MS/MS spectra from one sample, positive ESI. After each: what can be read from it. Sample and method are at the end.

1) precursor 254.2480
55.055:3[C4H7+ (C12H25NO lost)] 56.050:9[C3H6N+ (C13H26O lost)] 67.055:5[C5H7+ (C11H25NO lost)] 69.070:11[C5H9+ (C11H23NO lost)] 79.054:4[C6H7+ (C10H25NO lost)] 81.070:10[C6H9+ (C10H23NO lost)] 83.085:4[C6H11+ (C10H21NO lost)] 93.070:4[C7H9+ (C9H23NO lost)] 95.086:9[C7H11+ (C9H21NO lost)] 107.086:4[C8H11+ (C8H21NO lost)] 205.105:5 213.093:9 214.112:9 223.117:14 224.237:17[C15H30N+ (CH2O lost)] 232.122:16 236.238:12[C16H30N+ (H2O lost)] 254.248:100[C16H32NO+ (precursor)]
What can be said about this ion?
Ion formula C16H32NO+; adduct and structure open. Elutes at 5.2 min.

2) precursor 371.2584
81.070:10[C6H9+] 95.086:15[C7H11+] 107.086:10[C8H11+] 121.101:10[C9H13+] 131.086:9[C10H11+] 133.101:12[C10H13+] 145.101:12[C11H13+] 147.117:12[C11H15+] 157.101:19[C12H13+] 159.117:15[C12H15+] 185.133:10[C14H17+ (C10H18O3 lost)] 211.148:15[C16H19+ (C8H16O3 lost)] 229.159:15[C16H21O+ (C8H14O2 lost)] 317.227:14[C24H29+ (3 H2O lost)] 335.237:44[C24H31O+ (2 H2O lost)] 353.248:100[C24H33O2+ (H2O lost)] 354.251:10 371.259:55[C24H35O3+ (precursor)]
Identity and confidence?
Ion formula C24H35O3+; adduct and structure open. Likely class: Steroids and steroid derivatives. Elutes at 5.2 min.

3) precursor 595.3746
119.086:5[C9H11+] 130.066:5[C9H8N+ indolylmethyl (quinolinium)] 146.060:8[C9H8NO+] 159.092:20[C10H11N2+ tryptophan immonium] 188.071:100[C11H10NO2+] 189.074:5 199.148:3[C15H19+] 205.097:47[C11H13N2O2+] 209.133:12[C16H17+] 213.164:6[C16H21+] 227.143:9[C16H19O+] 227.181:7 287.139:3[C16H19N2O3+] 295.207:3[C21H27O+] 319.242:19[C24H31+] 337.253:39[C24H33O+] 541.342:18[C35H45N2O3+ (3 H2O lost)] 542.345:3
What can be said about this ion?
Level 2: Trp-CA | C35H50N2O6 | [M+H]+ | CC(CCC(=O)NC(Cc1c[nH]c2ccccc12)C(=O)O)C1CCC2C3C(O)CC4CC(O)CCC4(C)C3CC(O)C12C. Elutes at 5.2 min.

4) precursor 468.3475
81.070:9[C6H9+] 86.097:84[C5H12N+] 107.086:10[C8H11+] 119.086:8[C9H11+] 132.102:100[C6H14NO2+] 199.149:8[C15H19+] 209.133:30[C16H17+] 211.149:10[C16H19+] 213.164:16[C16H21+] 214.144:17[C11H20NO3+] 223.149:8[C17H19+] 225.163:9[C17H21+] 227.143:19[C16H19O+] 227.179:12[C17H23+] 319.242:40[C24H31+ (C6H15NO3 lost)] 337.253:66[C24H33O+ (C6H13NO2 lost)] 338.256:8 468.348:41[C30H46NO3+ (precursor)]
Which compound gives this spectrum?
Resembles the [M+H-2H2O]+ spectrum of Ile-DCA (CCC(C)C(NC(=O)CCC(C)C1CCC2C3CCC4CC(O)CCC4(C)C3CC(O)C12C)C(=O)O, m/z 470.3629); the precursor differs by -H2. That gives C30H46NO3+. The formula is firmer than the structure. Elutes at 5.2 min.

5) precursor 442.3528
55.055:3 60.081:18[C3H10N+] 69.070:6[C5H9+] 81.070:5[C6H9+] 83.086:6[C6H11+] 85.029:100[C4H5O2+] 95.086:4[C7H11+] 97.101:5[C7H13+] 121.102:4[C9H13+] 144.102:5[C7H14NO2+] 442.356:48[C25H48NO5+ (precursor)]
Annotation?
CAR 18:1;O, C25H47NO5, [M+H]+; acylcarnitine by its class-specific fragments. Only the carbons, unsaturation and extra oxygens of the chain are known. Elutes at 5.2 min.

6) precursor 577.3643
86.097:17[C5H12N+] 133.101:4 135.117:4 146.060:3 159.092:30[C10H11N2+] 188.071:100[C11H10NO2+] 199.148:5[C15H19+] 205.098:43[C11H13N2O2+] 209.133:15[C16H17+] 211.149:5[C16H19+] 213.164:7[C16H21+] 227.144:14[C16H19O+] 241.157:4 319.242:27[C24H31+] 337.253:46[C24H33O+] 338.258:4 483.414:4 541.343:20[C35H45N2O3+ (2 H2O lost)]
Identity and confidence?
Ion formula C35H49N2O5+; adduct and structure open. Likely class: Steroids and steroid derivatives. Elutes at 5.2 min.

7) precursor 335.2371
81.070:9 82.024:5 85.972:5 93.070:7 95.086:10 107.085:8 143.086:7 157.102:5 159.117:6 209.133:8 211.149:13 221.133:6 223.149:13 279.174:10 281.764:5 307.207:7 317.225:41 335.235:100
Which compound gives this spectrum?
Unknown. Elutes at 5.2 min.

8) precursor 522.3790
86.097:78[C5H12N+] 109.101:10[C8H13+] 120.081:10[C8H10N+] 132.102:76[C6H14NO2+] 148.004:100 166.086:10[C9H12NO2+] 199.148:20[C15H19+] 209.134:13 211.148:11[C16H19+] 213.163:11[C16H21+] 214.145:21 227.143:12[C16H19O+] 319.243:27 337.252:56 397.270:9 468.349:59[C30H46NO3+ (3 H2O lost)] 486.266:34 504.276:13
Identity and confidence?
Leucocholic acid, CC(C)CC(NC(=O)CCC(C)C1CCC2C3C(O)CC4CC(O)CCC4(C)C3CC(O)C12C)C(=O)O or a close isomer (C30H51NO6, [M+H]+). Likely class: Steroids and steroid derivatives. Elutes at 5.2 min.
Ranked candidates for C30H51NO6 [M+H]+: Leucocholic acid, CC(C)CC(NC(=O)CCC(C)C1CCC2C3C(O)CC4CC(O)CCC4(C)C3CC(O)C12C)C(=O)O 0.08; Ile-CA, CCC(C)C(NC(=O)CCC(C)C1CCC2C3C(O)CC4CC(O)CCC4(C)C3CC(O)C12C)C(=O)O 0.06; CC(CCC(=O)NCCCCCC(=O)O)C1CCC2C3C(O)CC4CC(O)CCC4(C)C3CC(O)C12C 0.06; CCC(C)C(NC(=O)CCC(C)C1CCC2C3CC(O)C4CC(O)CCC4(C)C3CC(O)C12C)C(=O)O 0.03; COC(=O)C(NC(=O)CCC(C)C1CCC2C3C(O)CC4CC(O)CCC4(C)C3CC(O)C12C)C(C)C 0.03; none of these 0.74

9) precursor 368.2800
60.081:15[C3H10N+] 67.055:3 69.070:4[C5H9+] 81.070:7[C6H9+] 83.086:3 85.029:100[C4H5O2+] 95.086:6[C7H11+] 107.086:3 109.101:5[C8H13+] 119.086:3 121.102:3 123.117:4[C9H15+] 133.101:5[C10H13+] 144.102:4 147.117:4 161.132:4 189.164:6[C14H21+ (C7H17NO4 lost)] 368.280:47[C21H38NO4+ (precursor)]
Best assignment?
Fragments are those of a acylcarnitine. Mass fits CAR 14:2, C21H37NO4, as [M+H]+. Elutes at 5.2 min.

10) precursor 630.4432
59.050:97[C3H7O+] 70.066:3 72.081:4 86.097:14 103.075:16[C5H11O2+] 117.091:11[C6H13O2+] 131.070:100[C6H11O3+] 189.113:3
What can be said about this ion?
Ion C30H64NO12+, likely [M+NH4]+ of C30H60O12; structure open. Elutes at 5.3 min.
Ranked candidates for C30H60O12 [M+NH4]+: CC(O)COC(C)COC(C)COC(C)COC(C)COC(C)COC(C)COC(C)COC(C)COC(C)C(=O)O (in silico) 0.11; CC(O)COC(C)COC(C)COC(C)COC(C)COC(C)COC(C)COC(C)COC(C)COCCC(=O)O 0.04; none of these 0.85

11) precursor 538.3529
107.086:7[C8H11+] 120.081:86[C8H10N+] 145.101:5[C11H13+] 148.004:19 157.102:5[C12H13+] 159.117:7[C12H15+] 166.087:100[C9H12NO2+] 199.149:9[C15H19+] 209.133:23[C16H17+] 213.164:15[C16H21+] 223.149:7[C17H19+] 225.165:6[C17H21+] 227.144:13[C16H19O+] 227.179:9[C17H23+] 248.128:11[C14H18NO3+] 319.243:24[C24H31+] 337.253:50[C24H33O+] 502.332:30[C33H44NO3+ (2 H2O lost)]
Identity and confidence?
Ion formula C33H48NO5+; adduct and structure open. Likely class: Steroids and steroid derivatives. Elutes at 5.3 min.
Ranked candidates: Phe-CA, CC(CCC(=O)NC(Cc1ccccc1)C(=O)O)C1CCC2C3C(O)CC4CC(O)CCC4(C)C3CC(O)C12C as [M+H-H2O]+ 0.30; 7-oxophenylalaninolithocholic acid, CC(CCC(=O)NC(Cc1ccccc1)C(=O)O)C1CCC2C3C(=O)CC4CC(O)CCC4(C)C3CCC12C as [M+H]+ 0.07; CC(CCC(=O)NC(Cc1ccccc1)C(=O)O)C1CCC2=C3CCC4CC(O)CCC4(C)C3CC(O)C21C as [M+H]+ (in silico) 0.04; none of these 0.59

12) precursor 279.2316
67.055:62[C5H7+] 69.070:21[C5H9+] 79.054:16[C6H7+] 81.070:94[C6H9+ (C12H22O2 lost)] 83.086:14[C6H11+ (C12H20O2 lost)] 93.070:25[C7H9+ (C11H22O2 lost)] 95.086:100[C7H11+ (C11H20O2 lost)] 107.086:23[C8H11+ (C10H20O2 lost)] 109.101:60[C8H13+ (C10H18O2 lost)] 121.101:31[C9H13+ (C9H18O2 lost)] 123.117:27[C9H15+ (C9H16O2 lost)] 135.117:27[C10H15+ (C8H16O2 lost)] 137.133:14[C10H17+ (C8H14O2 lost)] 147.117:14[C11H15+ (C7H16O2 lost)] 149.133:13[C11H17+ (C7H14O2 lost)] 161.133:13[C12H17+ (C6H14O2 lost)] 261.221:31[C18H29O+ (H2O lost)] 279.232:84[C18H31O2+ (precursor)]
What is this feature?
Ion formula C18H31O2+; adduct and structure open. Likely class: Fatty Acyls. Elutes at 5.3 min.

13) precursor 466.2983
81.070:14[C6H9+] 95.086:17[C7H11+] 104.107:25 107.086:11[C8H11+] 109.101:11[C8H13+] 121.101:17[C9H13+] 126.022:100[C2H8NO3S+] 133.101:8[C10H13+] 135.117:19[C10H15+] 149.133:15[C11H17+] 159.117:8[C12H15+] 163.148:10[C12H19+] 177.128:10[C12H17O+] 184.073:29 208.064:15[C7H14NO4S+] 323.274:25[C24H35+ (C2H9NO4S lost)] 341.284:22[C24H37O+ (C2H7NO3S lost)] 466.299:52[C26H44NO4S+ (precursor)]
Identity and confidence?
[M+H-H2O]+, C26H45NO5S, C1C(O)CCC2(C)C1CCC1C2CCC2(C)C(C(C)CCC(=O)NCCS(=O)(=O)O)CCC12, Taurolithocholic acid [level 2]. Belongs to Lipids and lipid-like molecules / Steroids and steroid derivatives. Elutes at 5.3 min.

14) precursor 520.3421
81.070:6[C6H9+] 95.086:7[C7H11+] 107.086:7[C8H11+] 120.081:89[C8H10N+] 145.101:6[C11H13+] 159.117:8[C12H15+] 166.087:100[C9H12NO2+] 199.148:10[C15H19+] 209.133:24[C16H17+] 211.149:7[C16H19+] 213.164:14[C16H21+] 225.163:6[C17H21+] 227.144:13[C16H19O+] 227.179:9[C17H23+] 248.128:12[C14H18NO3+] 319.242:32[C24H31+] 337.253:55[C24H33O+ (C9H13NO3 lost)] 502.332:27[C33H44NO3+ (H2O lost)]
Which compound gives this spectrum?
Ion formula C33H46NO4+; adduct and structure open. Likely class: Steroids and steroid derivatives. Elutes at 5.3 min.

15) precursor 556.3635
95.086:5[C7H11+] 104.107:9 107.085:5[C8H11+] 109.101:5[C8H13+] 120.081:69[C8H10N+ phenylalanine immonium] 159.117:7[C12H15+] 166.087:100[C9H12NO2+] 171.117:5[C13H15+] 199.149:6[C15H19+] 209.133:18[C16H17+] 213.164:10[C16H21+] 227.144:13[C16H19O+] 227.179:9[C17H23+] 248.129:9[C14H18NO3+] 319.242:27[C24H31+] 337.253:50[C24H33O+] 502.332:34[C33H44NO3+ (3 H2O lost)] 503.336:5
Identity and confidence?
C33H49NO6, seen as [M+H]+. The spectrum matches Phe-CA, CC(CCC(=O)NC(Cc1ccccc1)C(=O)O)C1CCC2C3C(O)CC4CC(O)CCC4(C)C3CC(O)C12C (MSI level 2). A positional isomer or stereoisomer could give the same spectrum. Elutes at 5.3 min.

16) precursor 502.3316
105.070:7[C8H9+] 107.086:9[C8H11+] 120.081:82[C8H10N+] 159.117:8[C12H15+] 166.087:100[C9H12NO2+] 199.149:8[C15H19+] 209.133:23[C16H17+] 211.149:8[C16H19+] 213.164:11[C16H21+] 225.164:9[C17H21+] 227.143:19[C16H19O+] 227.178:10 229.158:8[C16H21O+] 248.128:10[C14H18NO3+] 319.242:31[C24H31+ (C9H13NO3 lost)] 337.253:58[C24H33O+ (C9H11NO2 lost)] 338.256:7 502.333:21[C33H44NO3+ (precursor)]
Best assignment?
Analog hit: Phenylalanine conjugated chenodeoxycholic acid | CC(CCC(=O)NC(Cc1ccccc1)C(=O)O)C1CCC2C3C(O)CC4CC(O)CCC4(C)C3CCC12C | [M+H-2H2O]+ | delta -2.0157 | -H2. That gives C33H44NO3+. Treat the relationship as a lead only. Co-elutes with scan 11, which gives this ion as a fragment: possibly formed in the source. Elutes at 5.3 min.

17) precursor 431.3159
81.070:22[C6H9+] 93.070:14[C7H9+] 95.086:23[C7H11+] 97.065:46[C6H9O+] 97.102:13[C7H13+] 107.086:19[C8H11+] 109.101:25[C8H13+] 113.097:14[C7H13O+] 119.086:13[C9H11+] 121.101:18[C9H13+] 145.101:19[C11H13+] 147.117:22[C11H15+] 159.117:18[C12H15+] 177.128:22[C12H17O+] 255.211:15[C19H27+ (C8H16O4 lost)] 367.301:21[C26H39O+ (CH2O2 + H2O lost)] 395.295:48[C27H39O2+ (2 H2O lost)] 413.305:100[C27H41O3+ (H2O lost)]
Identity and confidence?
Ion formula C27H43O4+; adduct and structure open. Likely class: Steroids and steroid derivatives. Elutes at 5.3 min.

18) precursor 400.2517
67.055:18[C5H7+] 76.022:14[C2H6NS+] 81.070:29[C6H9+] 87.026:17[C4H7S+] 93.070:13[C7H9+] 95.086:33[C7H11+] 97.011:15[C5H5S+] 100.112:21[C6H14N+] 107.086:14[C8H11+] 109.101:13[C8H13+] 121.102:15[C9H13+] 132.012:20[C4H6NO2S+] 319.210:17[C20H31OS+ (CH7NO3 lost)] 336.236:38[C20H34NOS+ (CH2O2 + H2O lost)] 354.247:32[C20H36NO2S+ (CH2O2 lost)] 381.384:18 382.242:45[C21H36NO3S+ (H2O lost)] 400.253:100[C21H38NO4S+ (precursor)]
What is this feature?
Ion formula C21H38NO4S+; adduct and structure open. Elutes at 5.4 min.

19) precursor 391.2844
71.086:16 95.086:15[C7H11+] 107.085:9[C8H11+] 133.101:15[C10H13+] 145.101:67[C11H13+] 147.116:16[C11H15+] 149.024:96[C8H5O3+] 149.133:18[C11H17+] 159.117:19[C12H15+] 167.034:9[C8H7O4+] 199.149:8[C15H19+ (C9H20O4 lost)] 201.164:17[C15H21+ (C9H18O4 lost)] 213.164:9[C16H21+ (C8H18O4 lost)] 215.180:16[C16H23+ (C8H16O4 lost)] 309.257:100[C23H33+ (CH6O4 lost)] 337.253:23[C24H33O+ (3 H2O lost)] 355.264:94[C24H35O2+ (2 H2O lost)] 373.273:31[C24H37O3+ (H2O lost)]
What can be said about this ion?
Tentative: 12-Ketolithocholic acid (C24H38O4, [M+H]+), CC(CCC(=O)O)C1CCC2C3CCC4CC(O)CCC4(C)C3CC(=O)C12C, or a close isomer. Compound class: Lipids and lipid-like molecules / Steroids and steroid derivatives. Elutes at 5.4 min.

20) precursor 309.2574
81.070:7[C6H9+] 93.070:5[C7H9+] 95.086:7[C7H11+] 105.070:5[C8H9+] 107.085:7[C8H11+] 109.101:4[C8H13+] 119.085:4[C9H11+ (C14H22 lost)] 145.101:47[C11H13+ (C12H20 lost)] 147.117:7[C11H15+ (C12H18 lost)] 149.133:20[C11H17+ (C12H16 lost)] 159.117:6[C12H15+ (C11H18 lost)] 161.133:5[C12H17+ (C11H16 lost)] 199.148:9[C15H19+ (C8H14 lost)] 201.163:12[C15H21+ (C8H12 lost)] 213.164:9[C16H21+ (C7H12 lost)] 215.180:15[C16H23+ (C7H10 lost)] 227.179:7[C17H23+ (C6H10 lost)] 309.258:100[C23H33+ (precursor)]
Identity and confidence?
Ion formula C23H33+; adduct and structure open. Possibly formed in the source. Elutes at 5.4 min.

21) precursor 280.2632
55.055:8[C4H7+] 56.050:12[C3H6N+] 67.055:13[C5H7+] 69.070:10[C5H9+] 79.054:6[C6H7+] 81.070:16[C6H9+ (C12H25NO lost)] 82.065:6[C5H8N+ (C13H26O lost)] 83.086:7[C6H11+ (C12H23NO lost)] 91.054:3[C7H7+ (C11H27NO lost)] 93.070:6[C7H9+ (C11H25NO lost)] 95.086:17[C7H11+ (C11H23NO lost)] 107.086:4[C8H11+ (C10H23NO lost)] 109.101:7[C8H13+ (C10H21NO lost)] 121.101:4[C9H13+ (C9H21NO lost)] 135.117:3[C10H15+ (C8H19NO lost)] 250.253:11[C17H32N+ (CH2O lost)] 262.253:11[C18H32N+ (H2O lost)] 280.264:100[C18H34NO+ (precursor)]
Best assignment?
Ion formula C18H34NO+; adduct and structure open. Elutes at 5.4 min.

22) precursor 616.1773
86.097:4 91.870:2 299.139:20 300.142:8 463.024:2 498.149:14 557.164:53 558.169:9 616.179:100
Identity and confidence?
Not annotated. Elutes at 5.4 min.

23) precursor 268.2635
55.055:3[C4H7+] 56.050:10[C3H6N+] 57.070:4[C4H9+] 67.055:6[C5H7+] 69.070:7[C5H9+ (C12H25NO lost)] 79.054:3[C6H7+ (C11H27NO lost)] 81.070:6[C6H9+ (C11H25NO lost)] 82.065:3[C5H8N+ (C12H26O lost)] 83.086:8[C6H11+ (C11H23NO lost)] 85.102:1[C6H13+ (C11H21NO lost)] 93.070:3[C7H9+ (C10H25NO lost)] 95.086:7[C7H11+ (C10H23NO lost)] 97.101:4[C7H13+ (C10H21NO lost)] 109.101:3[C8H13+ (C9H21NO lost)] 121.101:4[C9H13+ (C8H21NO lost)] 238.253:16[C16H32N+ (CH2O lost)] 250.253:12[C17H32N+ (H2O lost)] 268.264:100[C17H34NO+ (precursor)]
Which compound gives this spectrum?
Ion formula C17H34NO+; adduct and structure open. Elutes at 5.5 min.

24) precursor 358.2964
60.081:10[C3H10N+] 85.029:100[C4H5O2+] 107.086:6[C8H11+] 109.101:3 133.102:2 135.117:3 147.118:4 161.133:2 197.191:2 299.222:8[C17H31O4+ (C3H9N lost)] 358.297:42[C20H40NO4+ (precursor)]
Annotation?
[M+H]+ of CAR 13:0, C20H39NO4 (rule-based lipid annotation). Branching and the place of the chain on the backbone are not determined. Elutes at 5.5 min.

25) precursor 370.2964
60.081:11[C3H10N+] 81.070:3 85.029:100[C4H5O2+] 95.086:3 105.070:2 107.085:2 109.102:3 115.076:2 121.101:2 133.102:3 135.117:2 144.102:3 147.117:3 159.117:5[C12H15+] 161.133:3 191.180:2 311.222:5[C18H31O4+ (C3H9N lost)] 370.296:40[C21H40NO4+ (precursor)]
Best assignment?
CAR 14:1, C21H39NO4, [M+H]+; acylcarnitine by its class-specific fragments. Elutes at 5.5 min.

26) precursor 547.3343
60.045:100[C2H6NO+] 106.050:24[C3H8NO3+] 127.050:13[C5H7N2O2+] 129.066:18[C5H9N2O2+] 147.077:28[C5H11N2O3+] 157.061:73[C6H9N2O3+] 175.072:55[C6H11N2O4+] 186.087:14[C7H12N3O3+] 193.082:30[C6H13N2O5+] 211.206:15[C14H27O+] 240.233:17[C15H30NO+] 244.093:59[C9H14N3O5+] 268.228:26[C16H30NO2+] 337.249:15[C19H33N2O3+] 396.287:22[C21H38N3O4+ (C4H9NO5 lost)] 424.281:9[C22H38N3O5+ (C3H9NO4 lost)] 493.302:11[C25H41N4O6+ (3 H2O lost)] 525.274:10
Which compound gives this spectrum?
Ion C25H47N4O9+, likely [M+H]+ of C25H46N4O9; structure open. Likely class: Polypeptides. Elutes at 5.5 min.
Ranked candidates for C25H46N4O9 [M+H]+: CCCCCCCCCCCCCC(=O)NCC(=O)NC(CO)C(=O)NC(CO)C(=O)NC(CO)C(=O)O (in silico) 0.15; none of these 0.85

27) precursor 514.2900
54.070:5 81.071:5[C6H9+] 86.097:18[C5H12N+] 100.112:5[C6H14N+] 104.107:100[C5H14NO+] 119.086:11[C9H11+] 120.097:5 146.982:22[C2H5NaO4P+] 207.012:9 225.022:8 272.287:5 455.219:44[C21H37NaO7P+ (C3H9N lost)]
Which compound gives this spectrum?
Lipid LPC 16:2 (C24H46NO7P, [M+Na]+); chains and positions are not fixed. Elutes at 5.5 min.

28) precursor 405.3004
81.070:21[C6H9+] 95.086:17[C7H11+] 105.070:34[C8H9+] 115.076:22[C6H11O2+] 131.086:13[C10H11+] 133.101:27[C10H13+] 145.101:22[C11H13+] 147.117:20[C11H15+] 159.117:65[C12H15+] 161.133:31[C12H17+] 173.133:24[C13H17+] 199.148:21[C15H19+] 213.164:14[C16H21+ (C9H20O4 lost)] 319.243:18[C24H31+ (CH10O4 lost)] 337.253:27[C24H33O+ (CH8O3 lost)] 355.264:16[C24H35O2+ (CH6O2 lost)] 369.280:100[C25H37O2+ (2 H2O lost)] 387.290:48[C25H39O3+ (H2O lost)]
Best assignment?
Ion formula C25H41O4+; adduct and structure open. Likely class: Steroids and steroid derivatives. Elutes at 5.5 min.

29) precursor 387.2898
81.070:35[C6H9+] 95.086:26[C7H11+] 105.070:40[C8H9+] 107.086:27[C8H11+] 115.075:41[C6H11O2+] 121.101:28[C9H13+] 133.101:41[C10H13+] 135.117:31[C10H15+] 145.101:31[C11H13+] 147.117:45[C11H15+] 159.117:84[C12H15+] 161.133:47[C12H17+] 173.133:39[C13H17+] 199.148:26[C15H19+ (C10H20O3 lost)] 337.253:47[C24H33O+ (CH6O2 lost)] 355.264:33[C24H35O2+ (CH4O lost)] 369.279:100[C25H37O2+ (H2O lost)] 387.290:60[C25H39O3+ (precursor)]
Annotation?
Ion formula C25H39O3+; adduct and structure open. Likely class: Steroids and steroid derivatives. Elutes at 5.5 min.

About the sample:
Organism: Mus musculus
MS platform: Q Exactive
This injection: material: duodenum; extract: methanol-water (1:1); method: reverse phase C18, positive ESI, Q Exactive
Dataset: ABX 3D Mouse Plates 1-16
Keywords: 3DMouse
